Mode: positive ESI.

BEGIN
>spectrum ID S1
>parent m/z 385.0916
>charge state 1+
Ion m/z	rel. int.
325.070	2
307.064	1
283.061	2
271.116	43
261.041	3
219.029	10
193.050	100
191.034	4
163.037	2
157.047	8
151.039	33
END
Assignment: Composition C20H17O8+; not identified further. It comes off at 4.6 min.
Fragment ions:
  151.039 = C8H7O3+
  191.034 = C10H7O4+
  193.050 = C10H9O4+
  219.029 = C11H7O5+

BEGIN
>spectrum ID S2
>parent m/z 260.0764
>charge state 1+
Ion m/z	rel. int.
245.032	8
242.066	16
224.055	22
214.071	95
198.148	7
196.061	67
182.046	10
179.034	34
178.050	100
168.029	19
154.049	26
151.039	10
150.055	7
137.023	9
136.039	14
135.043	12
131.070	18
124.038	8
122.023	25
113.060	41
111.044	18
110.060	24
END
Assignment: Likely formula C10H13NO7 ([M+H]+, ion C10H14NO7+). It comes off at 4.2 min.
Fragment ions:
  110.060 = C6H8NO+
  111.044 = C6H7O2+
  113.060 = C6H9O2+
  122.023 = C6H4NO2+
  124.038 = C6H6NO2+
  131.070 = C6H11O3+
  135.043 = C8H7O2+
  136.039 = C7H6NO2+
  137.023 = C7H5O3+
  150.055 = C8H8NO2+
  151.039 = C8H7O3+
  154.049 = C7H8NO3+
  168.029 = C7H6NO4+
  178.050 = C9H8NO3+
  179.034 = C9H7O4+
  182.046 = C8H8NO4+
  196.061 = C9H10NO4+
  214.071 = C9H12NO5+
  224.055 = C10H10NO5+
  242.066 = C10H12NO6+

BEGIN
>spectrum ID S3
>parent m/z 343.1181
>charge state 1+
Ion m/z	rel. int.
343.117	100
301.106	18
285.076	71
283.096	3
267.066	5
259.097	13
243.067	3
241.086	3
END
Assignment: Ion formula probably C19H19O6+. It comes off at 5.0 min.
Structure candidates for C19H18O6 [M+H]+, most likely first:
  1-hydroxy-4,7-dimethoxy-6-(3-oxobutyl)-9h-xanthen-9-one, COc1cc2c(=O)c3c(O)ccc(OC)c3oc2cc1CCC(C)=O, p=0.20
  CC(=O)C1=C(C)C2(C)C(=CC1=O)Oc1c(C(C)=O)c(O)c(C)c(O)c12, p=0.03
  other, p=0.77
Fragment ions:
  259.097 = C15H15O4+
  267.066 = C16H11O4+
  285.076 = C16H13O5+
  301.106 = C17H17O5+
  343.117 = precursor

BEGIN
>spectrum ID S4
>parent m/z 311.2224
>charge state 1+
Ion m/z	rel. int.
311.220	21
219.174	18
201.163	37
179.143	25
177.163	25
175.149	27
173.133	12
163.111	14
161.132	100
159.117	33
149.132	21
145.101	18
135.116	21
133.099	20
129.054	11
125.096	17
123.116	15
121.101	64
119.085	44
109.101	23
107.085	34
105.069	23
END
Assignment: Composition C18H31O4+; not identified further. It comes off at 4.5 min.
Fragment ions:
  105.069 = C8H9+
  107.085 = C8H11+
  109.101 = C8H13+
  119.085 = C9H11+
  121.101 = C9H13+
  123.116 = C9H15+
  125.096 = C8H13O+
  129.054 = C6H9O3+
  135.116 = C10H15+
  145.101 = C11H13+
  149.132 = C11H17+
  159.117 = C12H15+
  161.132 = C12H17+
  163.111 = C11H15O+
  175.149 = C13H19+
  177.163 = C13H21+
  179.143 = C12H19O+
  201.163 = C15H21+
  219.174 = C15H23O+
  311.220 = precursor

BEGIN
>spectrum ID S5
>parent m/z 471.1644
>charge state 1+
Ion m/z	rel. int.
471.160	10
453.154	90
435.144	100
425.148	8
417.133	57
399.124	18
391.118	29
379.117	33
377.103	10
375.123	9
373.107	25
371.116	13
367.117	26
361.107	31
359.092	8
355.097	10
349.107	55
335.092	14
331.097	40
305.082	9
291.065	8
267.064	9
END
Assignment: Composition C25H27O9+; not identified further. It comes off at 4.2 min.
Fragment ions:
  267.064 = C16H11O4+
  291.065 = C18H11O4+
  305.082 = C19H13O4+
  335.092 = C20H15O5+
  349.107 = C21H17O5+
  355.097 = C23H15O4+
  359.092 = C22H15O5+
  361.107 = C22H17O5+
  367.117 = C21H19O6+
  373.107 = C23H17O5+
  375.123 = C23H19O5+
  377.103 = C22H17O6+
  379.117 = C22H19O6+
  391.118 = C23H19O6+
  399.124 = C25H19O5+
  417.133 = C25H21O6+
  435.144 = C25H23O7+
  453.154 = C25H25O8+
  471.160 = precursor

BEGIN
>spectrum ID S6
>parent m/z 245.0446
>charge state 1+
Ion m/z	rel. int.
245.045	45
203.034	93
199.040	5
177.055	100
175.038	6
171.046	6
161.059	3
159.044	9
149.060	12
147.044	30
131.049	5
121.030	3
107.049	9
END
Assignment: Likely formula C13H8O5 ([M+H]+, ion C13H9O5+). It comes off at 5.0 min.
Fragment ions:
  131.049 = C9H7O+
  147.044 = C9H7O2+
  159.044 = C10H7O2+
  175.038 = C10H7O3+
  199.040 = C12H7O3+
  203.034 = C11H7O4+
  245.045 = precursor

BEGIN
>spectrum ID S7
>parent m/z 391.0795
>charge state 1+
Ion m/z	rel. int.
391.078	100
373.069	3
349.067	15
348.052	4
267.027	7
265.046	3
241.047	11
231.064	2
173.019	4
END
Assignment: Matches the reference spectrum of 2-({2-[(2,4-dihydroxy-6-methylphenyl)carbonyl]-3-hydroxyphenyl}methyl)-6-hydroxy-4H-pyran-4-one. Formula C20H16O7, ion [M+Na]+, structure c1(C)cc(O)cc(O)c1C(=O)c1c(O)cccc1Cc1cc(O)cc(=O)o1. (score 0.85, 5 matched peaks). It comes off at 5.0 min.
Fragment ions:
  241.047 = C12H10NaO4+
  267.027 = C13H8NaO5+
  349.067 = C18H14NaO6+
  373.069 = C20H14NaO6+
  391.078 = precursor

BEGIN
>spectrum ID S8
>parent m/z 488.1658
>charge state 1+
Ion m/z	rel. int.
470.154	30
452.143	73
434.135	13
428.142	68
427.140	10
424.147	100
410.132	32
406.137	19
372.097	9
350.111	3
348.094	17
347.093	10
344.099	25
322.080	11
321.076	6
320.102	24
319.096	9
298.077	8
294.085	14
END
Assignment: Formula only (level 4): C22H20F3N7O3, [M+H]+. It comes off at 4.5 min.
Fragment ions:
  319.096 = C21H11N4+
  322.080 = C15H11F3N3O2+
  347.093 = C19H12FN4O2+
  406.137 = C20H19F3N3O3+
  424.147 = C21H17F3N7+
  428.142 = C20H18F2N6O3+•
  434.135 = C22H15F3N7+
  452.143 = C22H17F3N7O+
  470.154 = C22H19F3N7O2+

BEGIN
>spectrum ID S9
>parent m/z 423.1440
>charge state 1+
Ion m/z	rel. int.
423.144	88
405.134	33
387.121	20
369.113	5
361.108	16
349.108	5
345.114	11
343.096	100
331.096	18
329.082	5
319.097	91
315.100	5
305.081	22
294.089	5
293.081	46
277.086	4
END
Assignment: Composition C24H23O7+; not identified further. It comes off at 4.4 min.
Fragment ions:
  293.081 = C18H13O4+
  305.081 = C19H13O4+
  315.100 = C21H15O3+
  319.097 = C20H15O4+
  329.082 = C21H13O4+
  331.096 = C21H15O4+
  343.096 = C22H15O4+
  349.108 = C21H17O5+
  361.108 = C22H17O5+
  369.113 = C24H17O4+
  387.121 = C24H19O5+
  405.134 = C24H21O6+
  423.144 = precursor

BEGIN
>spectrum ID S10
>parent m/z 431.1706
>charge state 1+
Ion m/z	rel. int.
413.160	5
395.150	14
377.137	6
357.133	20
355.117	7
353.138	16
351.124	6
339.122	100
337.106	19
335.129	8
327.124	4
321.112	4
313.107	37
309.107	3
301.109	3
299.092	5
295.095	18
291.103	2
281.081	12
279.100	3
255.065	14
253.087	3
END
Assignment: Composition C23H27O8+; not identified further. It comes off at 4.9 min.
Fragment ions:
  255.065 = C15H11O4+
  281.081 = C17H13O4+
  295.095 = C18H15O4+
  299.092 = C17H15O5+
  313.107 = C18H17O5+
  337.106 = C20H17O5+
  339.122 = C20H19O5+
  351.124 = C21H19O5+
  353.138 = C21H21O5+
  355.117 = C20H19O6+
  357.133 = C20H21O6+
  377.137 = C23H21O5+
  395.150 = C23H23O6+
  413.160 = C23H25O7+

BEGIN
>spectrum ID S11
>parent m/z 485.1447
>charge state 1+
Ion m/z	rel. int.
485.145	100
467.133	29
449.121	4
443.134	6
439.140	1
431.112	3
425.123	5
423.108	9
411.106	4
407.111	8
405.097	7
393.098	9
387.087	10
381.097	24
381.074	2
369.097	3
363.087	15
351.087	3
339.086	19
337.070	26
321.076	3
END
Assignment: Composition C25H25O10+; not identified further. It comes off at 4.5 min.
Fragment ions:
  321.076 = C19H13O5+
  337.070 = C19H13O6+
  339.086 = C19H15O6+
  351.087 = C20H15O6+
  363.087 = C21H15O6+
  369.097 = C20H17O7+
  381.074 = C24H13O5+
  381.097 = C21H17O7+
  387.087 = C23H15O6+
  393.098 = C22H17O7+
  405.097 = C23H17O7+
  407.111 = C23H19O7+
  411.106 = C22H19O8+
  423.108 = C23H19O8+
  425.123 = C23H21O8+
  431.112 = C25H19O7+
  443.134 = C23H23O9+
  449.121 = C25H21O8+
  467.133 = C25H23O9+
  485.145 = precursor

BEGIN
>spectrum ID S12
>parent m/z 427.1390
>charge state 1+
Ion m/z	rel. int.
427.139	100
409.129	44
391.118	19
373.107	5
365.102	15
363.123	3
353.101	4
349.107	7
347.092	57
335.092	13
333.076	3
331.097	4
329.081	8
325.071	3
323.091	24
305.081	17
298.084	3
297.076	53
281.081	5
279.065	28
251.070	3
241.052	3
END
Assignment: Composition C23H23O8+; not identified further. It comes off at 4.4 min.
Fragment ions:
  251.070 = C16H11O3+
  279.065 = C17H11O4+
  281.081 = C17H13O4+
  297.076 = C17H13O5+
  305.081 = C19H13O4+
  323.091 = C19H15O5+
  325.071 = C18H13O6+
  329.081 = C21H13O4+
  331.097 = C21H15O4+
  333.076 = C20H13O5+
  335.092 = C20H15O5+
  347.092 = C21H15O5+
  349.107 = C21H17O5+
  353.101 = C20H17O6+
  363.123 = C22H19O5+
  365.102 = C21H17O6+
  373.107 = C23H17O5+
  391.118 = C23H19O6+
  409.129 = C23H21O7+
  427.139 = precursor

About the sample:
Species: Streptomyces sp. MBT84
Instrument: Shimadzu 9030 QTOF mass spectrometer
Time: 5 days
Treatment: catechol
Medium: minimal medium agar with 1% glycerol, 0.5% mannitol, 25 mM TES
Material: agar culture extract
Dose: 100 µM
Dataset: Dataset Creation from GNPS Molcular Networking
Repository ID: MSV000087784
